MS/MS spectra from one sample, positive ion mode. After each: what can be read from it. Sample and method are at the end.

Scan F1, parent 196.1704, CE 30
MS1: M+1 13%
    196.1704 <100%> <C12H22NO+ (precursor)>
    84.0447 <1%> <C4H6NO+>
    95.0858 <1%> <C7H11+>
    81.0702 <1%> <C6H9+>
Interpretation: The ion is C12H22NO+. (p = 1.00). It comes off at 279 s.

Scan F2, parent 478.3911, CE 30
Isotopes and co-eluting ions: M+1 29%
    88.1124 <100%> <C5H14N+>
Interpretation: The ion is C29H52NO4+. Class: Steroids and steroid derivatives. (p = 0.93). It comes off at 281 s.

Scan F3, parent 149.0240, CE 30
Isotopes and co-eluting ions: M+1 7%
    149.0240 <100%> <C8H5O3+ (precursor)>
    121.0289 <26%> <C7H5O2+>
    121.0389 <3%>
    93.0343 <1%> <C6H5O+>
Interpretation: The ion is C8H5O3+. Possibly formed in the source. (p = 1.00). It comes off at 282 s.

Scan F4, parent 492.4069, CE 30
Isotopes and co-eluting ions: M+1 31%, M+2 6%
    102.1281 <100%>
    85.1014 <12%> <C6H13+>
Interpretation: Tentative composition C30H54NO4+. (p = 0.81). It comes off at 282 s.

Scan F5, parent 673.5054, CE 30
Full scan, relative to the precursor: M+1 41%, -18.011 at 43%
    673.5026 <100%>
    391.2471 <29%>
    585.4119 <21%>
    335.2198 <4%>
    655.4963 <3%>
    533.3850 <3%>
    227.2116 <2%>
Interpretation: No annotation. It comes off at 278 s.

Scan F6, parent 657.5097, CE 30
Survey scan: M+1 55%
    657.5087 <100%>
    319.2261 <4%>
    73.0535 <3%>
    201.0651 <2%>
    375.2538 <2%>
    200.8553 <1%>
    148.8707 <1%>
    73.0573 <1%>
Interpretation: Not annotated. It comes off at 281 s.

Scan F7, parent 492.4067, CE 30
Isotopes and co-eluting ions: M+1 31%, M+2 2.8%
    102.1281 <100%>
    85.1015 <9%> <C6H13+>
Interpretation: Tentative composition C30H54NO4+. (p = 0.81). It comes off at 279 s.

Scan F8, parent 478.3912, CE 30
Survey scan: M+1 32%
    88.1124 <100%> <C5H14N+>
Interpretation: The ion is C29H52NO4+. Class: Steroids and steroid derivatives. (p = 0.94). It comes off at 278 s.

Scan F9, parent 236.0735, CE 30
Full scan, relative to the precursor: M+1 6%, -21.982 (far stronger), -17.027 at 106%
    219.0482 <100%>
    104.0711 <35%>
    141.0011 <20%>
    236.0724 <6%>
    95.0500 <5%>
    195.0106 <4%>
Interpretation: Not annotated. It comes off at 280 s.

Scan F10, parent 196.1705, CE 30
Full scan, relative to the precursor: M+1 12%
    196.1703 <100%> <C12H22NO+ (precursor)>
    81.0702 <1%> <C6H9+>
    84.0447 <1%> <C4H6NO+>
    95.0858 <1%> <C7H11+>
Interpretation: The ion is C12H22NO+. (p = 1.00). It comes off at 277 s.

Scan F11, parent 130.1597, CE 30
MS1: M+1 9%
    130.1595 <100%> <C8H20N+ (precursor)>
    88.1124 <81%> <C5H14N+>
    74.0967 <4%> <C4H12N+>
Interpretation: The ion is C8H20N+. Class: Organonitrogen compounds. (p = 1.00). It comes off at 283 s.

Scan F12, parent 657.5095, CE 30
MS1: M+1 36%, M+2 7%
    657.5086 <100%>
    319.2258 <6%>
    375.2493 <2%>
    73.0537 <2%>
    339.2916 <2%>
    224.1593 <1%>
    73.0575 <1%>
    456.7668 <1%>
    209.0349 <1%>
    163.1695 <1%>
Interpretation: Unassigned. It comes off at 278 s.

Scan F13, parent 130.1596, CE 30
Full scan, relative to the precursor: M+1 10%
    130.1596 <100%> <C8H20N+ (precursor)>
    88.1124 <75%> <C5H14N+>
    74.0967 <4%> <C4H12N+>
Interpretation: The ion is C8H20N+. Class: Organonitrogen compounds. (p = 1.00). It comes off at 281 s.

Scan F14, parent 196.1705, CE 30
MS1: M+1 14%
    196.1704 <100%> <C12H22NO+ (precursor)>
    95.0857 <1%> <C7H11+>
    84.0448 <1%> <C4H6NO+>
    81.0701 <1%> <C6H9+>
Interpretation: The ion is C12H22NO+. (p = 1.00). It comes off at 281 s.

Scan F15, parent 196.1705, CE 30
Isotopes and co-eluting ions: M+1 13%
    196.1703 <100%> <C12H22NO+ (precursor)>
    84.0448 <1%> <C4H6NO+>
    95.0861 <1%> <C7H11+>
    81.0700 <1%> <C6H9+>
Interpretation: The ion is C12H22NO+. (p = 1.00). It comes off at 283 s.

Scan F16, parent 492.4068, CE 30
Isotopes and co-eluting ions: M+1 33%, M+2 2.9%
    102.1281 <100%>
    85.1015 <12%> <C6H13+>
    149.0237 <8%> <C8H5O3+>
Interpretation: Tentative composition C30H54NO4+. (p = 0.81). It comes off at 277 s.

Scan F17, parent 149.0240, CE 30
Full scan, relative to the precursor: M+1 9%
    149.0239 <100%> <C8H5O3+ (precursor)>
    121.0289 <25%> <C7H5O2+>
    93.0337 <2%> <C6H5O+>
    105.0342 <1%> <C7H5O+>
    117.8563 <1%>
Interpretation: The ion is C8H5O3+. Possibly formed in the source. (p = 1.00). It comes off at 276 s.

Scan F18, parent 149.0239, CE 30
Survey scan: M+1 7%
    149.0240 <100%> <C8H5O3+ (precursor)>
    121.0288 <25%> <C7H5O2+>
    121.0399 <5%>
    93.0339 <2%> <C6H5O+>
Interpretation: The ion is C8H5O3+. Possibly formed in the source. (p = 1.00). It comes off at 279 s.

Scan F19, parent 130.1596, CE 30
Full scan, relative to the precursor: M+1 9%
    130.1595 <100%> <C8H20N+ (precursor)>
    88.1124 <77%> <C5H14N+>
    74.0966 <4%> <C4H12N+>
Interpretation: The ion is C8H20N+. Class: Organonitrogen compounds. (p = 1.00). It comes off at 278 s.

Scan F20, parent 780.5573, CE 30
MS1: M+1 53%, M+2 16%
    184.0741 <100%> <C5H15NO4P+>
    86.0966 <8%> <C5H12N+>
    780.5563 <7%> <C44H79NO8P+ (precursor)>
    125.0003 <4%> <C2H6O4P+>
Interpretation: Likely formula C44H78NO8P ([M+H]+, ion C44H79NO8P+). Class: Glycerophospholipids. (p = 1.00). It comes off at 280 s.

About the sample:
Source: Homo sapiens
Mass spectrometer: Thermo Q Exactive Plus Orbitrap
Study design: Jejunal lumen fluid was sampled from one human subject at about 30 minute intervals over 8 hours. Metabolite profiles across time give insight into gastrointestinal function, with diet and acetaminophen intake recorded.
Sample: material: jejunum lumen supernatant; method: CSH, positive mode; time: time point 8; factor: Time point 8
Title: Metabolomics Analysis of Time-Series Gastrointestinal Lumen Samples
